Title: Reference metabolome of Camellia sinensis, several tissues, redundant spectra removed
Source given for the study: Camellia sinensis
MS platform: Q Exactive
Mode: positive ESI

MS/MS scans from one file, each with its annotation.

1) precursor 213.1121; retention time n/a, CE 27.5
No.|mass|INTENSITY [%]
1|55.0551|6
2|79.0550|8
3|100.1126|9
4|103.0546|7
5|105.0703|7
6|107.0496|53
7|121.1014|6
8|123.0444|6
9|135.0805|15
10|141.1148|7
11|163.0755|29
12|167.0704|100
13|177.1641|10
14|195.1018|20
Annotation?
The ion is C11H17O4+. Class: Phenols.
Peak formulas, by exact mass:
55.0551: C4H7+
79.0550: C6H7+
103.0546: C8H7+
105.0703: C8H9+
107.0496: C7H7O+
121.1014: C9H13+
123.0444: C7H7O2+
135.0805: C9H11O+
163.0755: C10H11O2+
167.0704: C9H11O3+
195.1018: C11H15O3+

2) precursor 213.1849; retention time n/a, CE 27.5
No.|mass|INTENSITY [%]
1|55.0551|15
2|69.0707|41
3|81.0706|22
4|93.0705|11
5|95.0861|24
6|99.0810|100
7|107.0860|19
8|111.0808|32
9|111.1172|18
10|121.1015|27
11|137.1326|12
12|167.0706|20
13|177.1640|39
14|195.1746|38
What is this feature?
Ion C13H25O2+, likely [M+H]+ of C13H24O2; structure open.
Peak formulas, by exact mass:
55.0551: C4H7+
69.0707: C5H9+
81.0706: C6H9+
93.0705: C7H9+
95.0861: C7H11+
99.0810: C6H11O+
107.0860: C8H11+
111.0808: C7H11O+
111.1172: C8H15+
137.1326: C10H17+
177.1640: C13H21+
195.1746: C13H23O+

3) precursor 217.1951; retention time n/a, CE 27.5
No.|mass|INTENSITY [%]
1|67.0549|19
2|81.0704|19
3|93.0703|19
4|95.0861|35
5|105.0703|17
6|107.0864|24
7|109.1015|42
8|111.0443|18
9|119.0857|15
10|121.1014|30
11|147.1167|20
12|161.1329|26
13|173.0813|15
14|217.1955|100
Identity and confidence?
The ion is C16H25+.
Peak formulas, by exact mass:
67.0549: C5H7+
81.0704: C6H9+
93.0703: C7H9+
95.0861: C7H11+
105.0703: C8H9+
107.0864: C8H11+
109.1015: C8H13+
119.0857: C9H11+
121.1014: C9H13+
147.1167: C11H15+
161.1329: C12H17+
217.1955: precursor

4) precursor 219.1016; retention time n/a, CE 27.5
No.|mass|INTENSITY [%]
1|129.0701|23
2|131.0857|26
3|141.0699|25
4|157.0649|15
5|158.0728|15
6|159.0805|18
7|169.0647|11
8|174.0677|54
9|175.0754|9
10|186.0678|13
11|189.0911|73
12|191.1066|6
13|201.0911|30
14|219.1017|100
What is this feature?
The ion is C13H15O3+.
Peak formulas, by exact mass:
129.0701: C10H9+
131.0857: C10H11+
141.0699: C11H9+
157.0649: C11H9O+
158.0728: C11H10O+•
159.0805: C11H11O+
169.0647: C12H9O+
174.0677: C11H10O2+•
175.0754: C11H11O2+
186.0678: C12H10O2+•
189.0911: C12H13O2+
191.1066: C12H15O2+
201.0911: C13H13O2+
219.1017: precursor

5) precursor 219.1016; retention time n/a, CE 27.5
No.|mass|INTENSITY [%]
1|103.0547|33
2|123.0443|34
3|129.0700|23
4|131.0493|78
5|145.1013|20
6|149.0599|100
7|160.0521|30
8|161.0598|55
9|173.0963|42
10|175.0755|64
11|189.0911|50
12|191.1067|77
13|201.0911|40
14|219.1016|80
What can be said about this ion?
The ion is C13H15O3+.
Peak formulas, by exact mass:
103.0547: C8H7+
123.0443: C7H7O2+
129.0700: C10H9+
131.0493: C9H7O+
145.1013: C11H13+
149.0599: C9H9O2+
160.0521: C10H8O2+•
161.0598: C10H9O2+
173.0963: C12H13O+
175.0755: C11H11O2+
189.0911: C12H13O2+
191.1067: C12H15O2+
201.0911: C13H13O2+
219.1016: precursor

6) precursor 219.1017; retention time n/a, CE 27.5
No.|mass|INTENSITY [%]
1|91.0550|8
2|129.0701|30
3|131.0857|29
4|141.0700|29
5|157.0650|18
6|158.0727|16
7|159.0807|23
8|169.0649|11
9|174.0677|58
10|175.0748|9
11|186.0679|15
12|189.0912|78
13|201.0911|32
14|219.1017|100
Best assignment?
The ion is C13H15O3+.
Peak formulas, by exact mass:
91.0550: C7H7+
129.0701: C10H9+
131.0857: C10H11+
141.0700: C11H9+
157.0650: C11H9O+
158.0727: C11H10O+•
159.0807: C11H11O+
169.0649: C12H9O+
174.0677: C11H10O2+•
175.0748: C11H11O2+
186.0679: C12H10O2+•
189.0912: C12H13O2+
201.0911: C13H13O2+
219.1017: precursor

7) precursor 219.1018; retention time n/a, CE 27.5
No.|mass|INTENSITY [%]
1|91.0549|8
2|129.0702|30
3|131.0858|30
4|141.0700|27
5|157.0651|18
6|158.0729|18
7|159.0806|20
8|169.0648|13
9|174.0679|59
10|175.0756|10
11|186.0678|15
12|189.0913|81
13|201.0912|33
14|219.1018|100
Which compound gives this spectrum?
The ion is C13H15O3+.
Peak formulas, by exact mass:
91.0549: C7H7+
129.0702: C10H9+
131.0858: C10H11+
141.0700: C11H9+
157.0651: C11H9O+
158.0729: C11H10O+•
159.0806: C11H11O+
169.0648: C12H9O+
174.0679: C11H10O2+•
175.0756: C11H11O2+
186.0678: C12H10O2+•
189.0913: C12H13O2+
201.0912: C13H13O2+
219.1018: precursor

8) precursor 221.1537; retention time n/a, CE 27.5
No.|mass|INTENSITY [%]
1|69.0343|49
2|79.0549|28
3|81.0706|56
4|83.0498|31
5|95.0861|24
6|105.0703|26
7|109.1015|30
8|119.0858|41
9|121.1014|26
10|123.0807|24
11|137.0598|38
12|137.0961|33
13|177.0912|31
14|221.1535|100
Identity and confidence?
The ion is C14H21O2+.
Peak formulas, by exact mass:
69.0343: C4H5O+
79.0549: C6H7+
81.0706: C6H9+
83.0498: C5H7O+
95.0861: C7H11+
105.0703: C8H9+
109.1015: C8H13+
119.0858: C9H11+
121.1014: C9H13+
123.0807: C8H11O+
137.0598: C8H9O2+
137.0961: C9H13O+
177.0912: C11H13O2+
221.1535: precursor

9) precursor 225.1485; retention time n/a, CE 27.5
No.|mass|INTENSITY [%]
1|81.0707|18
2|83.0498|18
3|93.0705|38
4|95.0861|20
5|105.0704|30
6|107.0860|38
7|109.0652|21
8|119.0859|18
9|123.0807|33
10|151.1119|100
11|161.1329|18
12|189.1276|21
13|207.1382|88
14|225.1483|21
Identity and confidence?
Ion C13H21O3+, likely [M+H]+ of C13H20O3; structure open.
Peak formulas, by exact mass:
81.0707: C6H9+
83.0498: C5H7O+
93.0705: C7H9+
95.0861: C7H11+
105.0704: C8H9+
107.0860: C8H11+
109.0652: C7H9O+
119.0859: C9H11+
123.0807: C8H11O+
151.1119: C10H15O+
161.1329: C12H17+
189.1276: C13H17O+
207.1382: C13H19O2+
225.1483: precursor

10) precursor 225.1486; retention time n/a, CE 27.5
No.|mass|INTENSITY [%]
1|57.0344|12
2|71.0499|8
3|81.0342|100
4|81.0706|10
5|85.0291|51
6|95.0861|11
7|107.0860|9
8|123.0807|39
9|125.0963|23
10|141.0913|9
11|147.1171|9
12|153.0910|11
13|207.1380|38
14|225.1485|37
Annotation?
The ion is C13H21O3+.
Peak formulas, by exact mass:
57.0344: C3H5O+
71.0499: C4H7O+
81.0342: C5H5O+
81.0706: C6H9+
85.0291: C4H5O2+
95.0861: C7H11+
107.0860: C8H11+
123.0807: C8H11O+
125.0963: C8H13O+
141.0913: C8H13O2+
147.1171: C11H15+
153.0910: C9H13O2+
207.1380: C13H19O2+
225.1485: precursor

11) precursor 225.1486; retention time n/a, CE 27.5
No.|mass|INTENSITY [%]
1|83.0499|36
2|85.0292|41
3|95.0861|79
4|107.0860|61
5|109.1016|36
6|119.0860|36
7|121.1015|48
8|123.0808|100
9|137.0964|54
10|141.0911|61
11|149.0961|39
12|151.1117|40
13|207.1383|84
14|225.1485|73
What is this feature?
Ion C13H21O3+, likely [M+H]+ of C13H20O3; structure open.
Peak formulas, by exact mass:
83.0499: C5H7O+
85.0292: C4H5O2+
95.0861: C7H11+
107.0860: C8H11+
109.1016: C8H13+
119.0860: C9H11+
121.1015: C9H13+
123.0808: C8H11O+
137.0964: C9H13O+
141.0911: C8H13O2+
149.0961: C10H13O+
151.1117: C10H15O+
207.1383: C13H19O2+
225.1485: precursor

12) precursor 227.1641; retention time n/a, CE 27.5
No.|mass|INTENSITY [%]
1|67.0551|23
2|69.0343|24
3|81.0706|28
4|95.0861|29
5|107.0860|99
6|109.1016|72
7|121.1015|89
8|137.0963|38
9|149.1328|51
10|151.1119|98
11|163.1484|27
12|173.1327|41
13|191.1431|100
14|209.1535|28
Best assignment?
Ion C13H23O3+, likely [M+H]+ of C13H22O3; structure open.
Peak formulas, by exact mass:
67.0551: C5H7+
69.0343: C4H5O+
81.0706: C6H9+
95.0861: C7H11+
107.0860: C8H11+
109.1016: C8H13+
121.1015: C9H13+
137.0963: C9H13O+
149.1328: C11H17+
151.1119: C10H15O+
163.1484: C12H19+
173.1327: C13H17+
191.1431: C13H19O+
209.1535: C13H21O2+

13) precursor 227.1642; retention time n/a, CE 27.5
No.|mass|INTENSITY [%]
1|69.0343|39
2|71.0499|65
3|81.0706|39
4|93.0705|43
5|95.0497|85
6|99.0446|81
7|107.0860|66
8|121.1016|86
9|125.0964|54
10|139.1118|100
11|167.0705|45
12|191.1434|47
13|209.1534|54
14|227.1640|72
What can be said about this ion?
Ion C13H23O3+, likely [M+H]+ of C13H22O3; structure open.
Peak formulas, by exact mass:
69.0343: C4H5O+
71.0499: C4H7O+
81.0706: C6H9+
93.0705: C7H9+
95.0497: C6H7O+
99.0446: C5H7O2+
107.0860: C8H11+
121.1016: C9H13+
125.0964: C8H13O+
139.1118: C9H15O+
191.1434: C13H19O+
209.1534: C13H21O2+
227.1640: precursor

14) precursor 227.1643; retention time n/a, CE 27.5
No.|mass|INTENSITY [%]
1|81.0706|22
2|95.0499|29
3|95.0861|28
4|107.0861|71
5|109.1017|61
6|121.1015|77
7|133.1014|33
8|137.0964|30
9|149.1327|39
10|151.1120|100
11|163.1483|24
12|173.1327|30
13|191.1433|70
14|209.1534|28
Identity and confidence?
Ion C13H23O3+, likely [M+H]+ of C13H22O3; structure open.
Peak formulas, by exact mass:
81.0706: C6H9+
95.0499: C6H7O+
95.0861: C7H11+
107.0861: C8H11+
109.1017: C8H13+
121.1015: C9H13+
133.1014: C10H13+
137.0964: C9H13O+
149.1327: C11H17+
151.1120: C10H15O+
163.1483: C12H19+
173.1327: C13H17+
191.1433: C13H19O+
209.1534: C13H21O2+

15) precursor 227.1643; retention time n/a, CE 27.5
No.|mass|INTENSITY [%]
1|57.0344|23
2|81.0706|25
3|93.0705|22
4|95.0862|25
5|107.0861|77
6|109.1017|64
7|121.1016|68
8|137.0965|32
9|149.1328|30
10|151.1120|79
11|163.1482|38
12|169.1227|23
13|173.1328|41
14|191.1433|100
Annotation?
Ion C13H23O3+, likely [M+H]+ of C13H22O3; structure open.
Peak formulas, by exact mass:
57.0344: C3H5O+
81.0706: C6H9+
93.0705: C7H9+
95.0862: C7H11+
107.0861: C8H11+
109.1017: C8H13+
121.1016: C9H13+
137.0965: C9H13O+
149.1328: C11H17+
151.1120: C10H15O+
163.1482: C12H19+
169.1227: C10H17O2+
173.1328: C13H17+
191.1433: C13H19O+

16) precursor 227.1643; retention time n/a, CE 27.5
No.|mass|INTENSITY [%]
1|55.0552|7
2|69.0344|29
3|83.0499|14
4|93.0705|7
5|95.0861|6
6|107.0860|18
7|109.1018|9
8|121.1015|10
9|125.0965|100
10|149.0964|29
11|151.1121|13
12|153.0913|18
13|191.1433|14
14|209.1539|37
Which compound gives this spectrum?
Ion C13H23O3+, likely [M+H]+ of C13H22O3; structure open.
Peak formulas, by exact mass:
55.0552: C4H7+
69.0344: C4H5O+
83.0499: C5H7O+
93.0705: C7H9+
95.0861: C7H11+
107.0860: C8H11+
109.1018: C8H13+
121.1015: C9H13+
125.0965: C8H13O+
149.0964: C10H13O+
151.1121: C10H15O+
153.0913: C9H13O2+
191.1433: C13H19O+
209.1539: C13H21O2+

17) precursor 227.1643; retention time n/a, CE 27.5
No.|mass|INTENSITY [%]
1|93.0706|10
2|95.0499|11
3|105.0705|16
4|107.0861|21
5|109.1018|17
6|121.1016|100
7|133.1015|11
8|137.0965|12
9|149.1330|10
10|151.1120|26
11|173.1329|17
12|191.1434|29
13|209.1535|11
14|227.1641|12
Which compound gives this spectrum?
Ion C13H23O3+, likely [M+H]+ of C13H22O3; structure open.
Peak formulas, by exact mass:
93.0706: C7H9+
95.0499: C6H7O+
105.0705: C8H9+
107.0861: C8H11+
109.1018: C8H13+
121.1016: C9H13+
133.1015: C10H13+
137.0965: C9H13O+
149.1330: C11H17+
151.1120: C10H15O+
173.1329: C13H17+
191.1434: C13H19O+
209.1535: C13H21O2+
227.1641: precursor

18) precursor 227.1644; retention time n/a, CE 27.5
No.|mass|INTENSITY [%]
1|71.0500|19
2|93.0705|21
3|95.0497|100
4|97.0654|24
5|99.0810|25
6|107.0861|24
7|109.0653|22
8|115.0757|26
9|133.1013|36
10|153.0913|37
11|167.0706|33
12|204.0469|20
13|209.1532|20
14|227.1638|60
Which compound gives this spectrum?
Ion C13H23O3+, likely [M+H]+ of C13H22O3; structure open.
Peak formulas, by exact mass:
71.0500: C4H7O+
93.0705: C7H9+
95.0497: C6H7O+
97.0654: C6H9O+
99.0810: C6H11O+
107.0861: C8H11+
109.0653: C7H9O+
115.0757: C6H11O2+
133.1013: C10H13+
153.0913: C9H13O2+
209.1532: C13H21O2+
227.1638: precursor

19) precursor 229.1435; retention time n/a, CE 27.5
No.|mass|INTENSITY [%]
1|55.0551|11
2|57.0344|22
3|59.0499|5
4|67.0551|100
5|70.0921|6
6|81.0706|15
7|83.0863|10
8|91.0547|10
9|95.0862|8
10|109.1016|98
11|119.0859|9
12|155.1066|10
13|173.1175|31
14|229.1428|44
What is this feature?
Ion C12H21O4+, likely [M+H]+ of C12H20O4; structure open.
Peak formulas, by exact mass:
55.0551: C4H7+
57.0344: C3H5O+
59.0499: C3H7O+
67.0551: C5H7+
81.0706: C6H9+
83.0863: C6H11+
91.0547: C7H7+
95.0862: C7H11+
109.1016: C8H13+
119.0859: C9H11+
155.1066: C9H15O2+
173.1175: C9H17O3+
229.1428: precursor

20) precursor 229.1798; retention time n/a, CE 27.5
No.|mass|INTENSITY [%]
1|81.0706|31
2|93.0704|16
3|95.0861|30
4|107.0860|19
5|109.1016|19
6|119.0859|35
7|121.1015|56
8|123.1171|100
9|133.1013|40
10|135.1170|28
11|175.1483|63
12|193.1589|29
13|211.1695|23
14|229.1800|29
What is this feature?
Ion C13H25O3+, likely [M+H]+ of C13H24O3; structure open.
Peak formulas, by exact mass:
81.0706: C6H9+
93.0704: C7H9+
95.0861: C7H11+
107.0860: C8H11+
109.1016: C8H13+
119.0859: C9H11+
121.1015: C9H13+
123.1171: C9H15+
133.1013: C10H13+
135.1170: C10H15+
175.1483: C13H19+
193.1589: C13H21O+
211.1695: C13H23O2+
229.1800: precursor

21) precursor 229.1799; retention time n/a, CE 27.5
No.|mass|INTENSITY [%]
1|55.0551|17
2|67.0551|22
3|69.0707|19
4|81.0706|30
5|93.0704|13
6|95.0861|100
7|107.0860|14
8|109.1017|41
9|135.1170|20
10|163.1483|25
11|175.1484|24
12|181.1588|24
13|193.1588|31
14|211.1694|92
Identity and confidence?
The ion is C13H25O3+.
Peak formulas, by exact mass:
55.0551: C4H7+
67.0551: C5H7+
69.0707: C5H9+
81.0706: C6H9+
93.0704: C7H9+
95.0861: C7H11+
107.0860: C8H11+
109.1017: C8H13+
135.1170: C10H15+
163.1483: C12H19+
175.1484: C13H19+
181.1588: C12H21O+
193.1588: C13H21O+
211.1694: C13H23O2+

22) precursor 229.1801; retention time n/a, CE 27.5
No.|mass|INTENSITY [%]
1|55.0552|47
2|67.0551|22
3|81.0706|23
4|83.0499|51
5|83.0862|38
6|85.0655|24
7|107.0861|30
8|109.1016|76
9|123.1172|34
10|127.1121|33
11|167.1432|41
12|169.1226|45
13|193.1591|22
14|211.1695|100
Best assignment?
Ion C13H25O3+, likely [M+H]+ of C13H24O3; structure open.
Peak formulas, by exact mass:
55.0552: C4H7+
67.0551: C5H7+
81.0706: C6H9+
83.0499: C5H7O+
83.0862: C6H11+
85.0655: C5H9O+
107.0861: C8H11+
109.1016: C8H13+
123.1172: C9H15+
127.1121: C8H15O+
167.1432: C11H19O+
169.1226: C10H17O2+
193.1591: C13H21O+
211.1695: C13H23O2+

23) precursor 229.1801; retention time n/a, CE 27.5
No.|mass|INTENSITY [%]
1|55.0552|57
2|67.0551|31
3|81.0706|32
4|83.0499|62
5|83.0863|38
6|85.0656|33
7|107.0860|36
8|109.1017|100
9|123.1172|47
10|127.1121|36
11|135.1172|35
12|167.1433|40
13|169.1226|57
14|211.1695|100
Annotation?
Ion C13H25O3+, likely [M+H]+ of C13H24O3; structure open.
Peak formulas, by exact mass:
55.0552: C4H7+
67.0551: C5H7+
81.0706: C6H9+
83.0499: C5H7O+
83.0863: C6H11+
85.0656: C5H9O+
107.0860: C8H11+
109.1017: C8H13+
123.1172: C9H15+
127.1121: C8H15O+
135.1172: C10H15+
167.1433: C11H19O+
169.1226: C10H17O2+
211.1695: C13H23O2+

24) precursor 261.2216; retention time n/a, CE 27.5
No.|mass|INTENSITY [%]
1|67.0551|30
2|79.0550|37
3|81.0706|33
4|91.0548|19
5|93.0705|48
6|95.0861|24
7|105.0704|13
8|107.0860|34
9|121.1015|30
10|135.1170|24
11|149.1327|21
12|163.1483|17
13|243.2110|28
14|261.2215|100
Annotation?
The ion is C18H29O+.
Peak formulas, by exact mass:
67.0551: C5H7+
79.0550: C6H7+
81.0706: C6H9+
91.0548: C7H7+
93.0705: C7H9+
95.0861: C7H11+
105.0704: C8H9+
107.0860: C8H11+
121.1015: C9H13+
135.1170: C10H15+
149.1327: C11H17+
163.1483: C12H19+
243.2110: C18H27+
261.2215: precursor

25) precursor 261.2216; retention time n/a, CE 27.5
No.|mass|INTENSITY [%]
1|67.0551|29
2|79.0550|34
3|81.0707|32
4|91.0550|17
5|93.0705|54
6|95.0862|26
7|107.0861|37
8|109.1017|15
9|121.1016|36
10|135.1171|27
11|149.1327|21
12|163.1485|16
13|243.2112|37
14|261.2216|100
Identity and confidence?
The ion is C18H29O+.
Peak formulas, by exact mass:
67.0551: C5H7+
79.0550: C6H7+
81.0707: C6H9+
91.0550: C7H7+
93.0705: C7H9+
95.0862: C7H11+
107.0861: C8H11+
109.1017: C8H13+
121.1016: C9H13+
135.1171: C10H15+
149.1327: C11H17+
163.1485: C12H19+
243.2112: C18H27+
261.2216: precursor

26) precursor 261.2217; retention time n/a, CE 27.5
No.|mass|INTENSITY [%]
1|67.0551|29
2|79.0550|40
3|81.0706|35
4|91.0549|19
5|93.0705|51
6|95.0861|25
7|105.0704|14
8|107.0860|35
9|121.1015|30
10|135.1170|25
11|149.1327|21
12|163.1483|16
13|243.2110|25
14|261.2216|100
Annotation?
The ion is C18H29O+.
Peak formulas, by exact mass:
67.0551: C5H7+
79.0550: C6H7+
81.0706: C6H9+
91.0549: C7H7+
93.0705: C7H9+
95.0861: C7H11+
105.0704: C8H9+
107.0860: C8H11+
121.1015: C9H13+
135.1170: C10H15+
149.1327: C11H17+
163.1483: C12H19+
243.2110: C18H27+
261.2216: precursor

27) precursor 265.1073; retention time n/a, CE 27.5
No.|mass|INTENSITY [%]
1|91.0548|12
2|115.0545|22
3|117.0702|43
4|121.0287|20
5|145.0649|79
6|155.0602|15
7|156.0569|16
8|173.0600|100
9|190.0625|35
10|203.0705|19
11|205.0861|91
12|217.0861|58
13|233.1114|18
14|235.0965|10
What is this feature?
The ion is C14H17O5+.
Peak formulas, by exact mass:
91.0548: C7H7+
115.0545: C9H7+
117.0702: C9H9+
121.0287: C7H5O2+
145.0649: C10H9O+
156.0569: C11H8O+•
173.0600: C11H9O2+
190.0625: C11H10O3+•
203.0705: C12H11O3+
205.0861: C12H13O3+
217.0861: C13H13O3+
235.0965: C13H15O4+

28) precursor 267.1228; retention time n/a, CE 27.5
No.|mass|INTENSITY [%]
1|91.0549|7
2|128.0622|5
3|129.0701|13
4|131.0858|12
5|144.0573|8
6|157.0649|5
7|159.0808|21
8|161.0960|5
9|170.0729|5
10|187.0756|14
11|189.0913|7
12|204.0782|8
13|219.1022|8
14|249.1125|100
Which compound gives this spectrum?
Ion C14H19O5+, likely [M+H]+ of C14H18O5; structure open.
Peak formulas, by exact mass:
91.0549: C7H7+
129.0701: C10H9+
131.0858: C10H11+
157.0649: C11H9O+
159.0808: C11H11O+
161.0960: C11H13O+
187.0756: C12H11O2+
189.0913: C12H13O2+
219.1022: C13H15O3+
249.1125: C14H17O4+

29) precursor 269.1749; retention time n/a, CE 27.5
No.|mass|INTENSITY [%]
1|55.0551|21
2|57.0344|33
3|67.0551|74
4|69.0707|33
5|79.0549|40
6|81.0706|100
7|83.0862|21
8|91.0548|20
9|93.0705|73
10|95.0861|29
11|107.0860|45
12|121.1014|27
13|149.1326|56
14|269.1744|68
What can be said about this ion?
The ion is C15H25O4+.
Peak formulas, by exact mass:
55.0551: C4H7+
57.0344: C3H5O+
67.0551: C5H7+
69.0707: C5H9+
79.0549: C6H7+
81.0706: C6H9+
83.0862: C6H11+
91.0548: C7H7+
93.0705: C7H9+
95.0861: C7H11+
107.0860: C8H11+
121.1014: C9H13+
149.1326: C11H17+
269.1744: precursor

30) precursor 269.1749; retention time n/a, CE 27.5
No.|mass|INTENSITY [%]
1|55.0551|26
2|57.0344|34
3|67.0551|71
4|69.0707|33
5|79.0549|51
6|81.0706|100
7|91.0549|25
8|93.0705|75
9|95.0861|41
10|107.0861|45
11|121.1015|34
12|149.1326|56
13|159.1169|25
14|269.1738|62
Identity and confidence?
The ion is C15H25O4+.
Peak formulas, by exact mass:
55.0551: C4H7+
57.0344: C3H5O+
67.0551: C5H7+
69.0707: C5H9+
79.0549: C6H7+
81.0706: C6H9+
91.0549: C7H7+
93.0705: C7H9+
95.0861: C7H11+
107.0861: C8H11+
121.1015: C9H13+
149.1326: C11H17+
159.1169: C12H15+
269.1738: precursor

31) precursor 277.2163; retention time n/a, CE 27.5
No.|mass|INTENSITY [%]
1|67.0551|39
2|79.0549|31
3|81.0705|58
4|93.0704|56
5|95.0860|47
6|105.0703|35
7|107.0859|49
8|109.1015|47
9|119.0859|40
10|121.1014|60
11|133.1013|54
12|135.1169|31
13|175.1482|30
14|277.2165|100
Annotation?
The ion is C18H29O2+. Class: Prenol lipids.
Peak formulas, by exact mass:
67.0551: C5H7+
79.0549: C6H7+
81.0705: C6H9+
93.0704: C7H9+
95.0860: C7H11+
105.0703: C8H9+
107.0859: C8H11+
109.1015: C8H13+
119.0859: C9H11+
121.1014: C9H13+
133.1013: C10H13+
135.1169: C10H15+
175.1482: C13H19+
277.2165: precursor

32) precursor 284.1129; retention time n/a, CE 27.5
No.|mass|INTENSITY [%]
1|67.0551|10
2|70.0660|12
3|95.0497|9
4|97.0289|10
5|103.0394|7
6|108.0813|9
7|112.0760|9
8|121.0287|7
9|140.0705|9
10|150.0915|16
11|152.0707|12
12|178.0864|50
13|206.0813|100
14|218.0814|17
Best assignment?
The ion is C13H18NO6+.
Peak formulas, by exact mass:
67.0551: C5H7+
70.0660: C4H8N+
95.0497: C6H7O+
97.0289: C5H5O2+
103.0394: C4H7O3+
108.0813: C7H10N+
112.0760: C6H10NO+
121.0287: C7H5O2+
140.0705: C7H10NO2+
150.0915: C9H12NO+
152.0707: C8H10NO2+
178.0864: C10H12NO2+
206.0813: C11H12NO3+
218.0814: C12H12NO3+

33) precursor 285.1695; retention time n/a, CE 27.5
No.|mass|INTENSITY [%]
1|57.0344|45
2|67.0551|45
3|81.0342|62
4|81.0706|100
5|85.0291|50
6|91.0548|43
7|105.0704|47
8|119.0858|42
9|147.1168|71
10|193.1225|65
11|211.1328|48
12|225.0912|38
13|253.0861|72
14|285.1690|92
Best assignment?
The ion is C15H25O5+.
Peak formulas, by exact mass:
57.0344: C3H5O+
67.0551: C5H7+
81.0342: C5H5O+
81.0706: C6H9+
85.0291: C4H5O2+
91.0548: C7H7+
105.0704: C8H9+
119.0858: C9H11+
147.1168: C11H15+
193.1225: C12H17O2+
211.1328: C12H19O3+
285.1690: precursor
